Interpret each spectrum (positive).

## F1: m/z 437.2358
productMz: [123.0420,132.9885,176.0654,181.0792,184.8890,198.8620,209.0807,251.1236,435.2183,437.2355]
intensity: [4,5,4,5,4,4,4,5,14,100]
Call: Not annotated. Elutes at 13.3 min.

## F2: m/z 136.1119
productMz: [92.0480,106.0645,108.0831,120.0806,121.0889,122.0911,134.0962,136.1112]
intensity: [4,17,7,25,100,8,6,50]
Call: Peaks explained: 120.0806 C8H10N+, 106.0645 C7H8N+. The ion is C9H14N+. Class: Pyridines and derivatives. (p = 1.00). Elutes at 13.4 min.

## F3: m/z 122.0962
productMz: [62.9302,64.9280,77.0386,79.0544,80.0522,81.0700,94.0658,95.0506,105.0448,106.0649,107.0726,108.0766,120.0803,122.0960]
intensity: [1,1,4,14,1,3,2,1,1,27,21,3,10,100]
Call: Likely formula C8H11N ([M+H]+, ion C8H12N+). (p = 0.89). Elutes at 13.4 min.
Candidates for C8H11N [M+H]+, with the chance of each: 2,4,6-Trimethylpyridine, Cc1cc(C)nc(C)c1, p=21%; 3,5-Xylidine, Cc1cc(C)cc(N)c1, p=4%; 2,3-Xylidine, Cc1cccc(N)c1C, p=3%; 2,4-Dimethylaniline, Cc1ccc(N)c(C)c1, p=3%; none of these, p=69%

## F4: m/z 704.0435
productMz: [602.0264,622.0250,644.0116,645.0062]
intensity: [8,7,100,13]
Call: Formula C19H21ClF3N3O20 ([M+H]+), rings plus double bonds: 9. No structure assigned. Elutes at 14.0 min.

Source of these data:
Species: Homo sapiens
Acquired on: maXis
Material: blood plasma
Method: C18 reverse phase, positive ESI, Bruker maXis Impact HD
Clinical group: AIDS
Extract: ethanol-water (9:1)
Study: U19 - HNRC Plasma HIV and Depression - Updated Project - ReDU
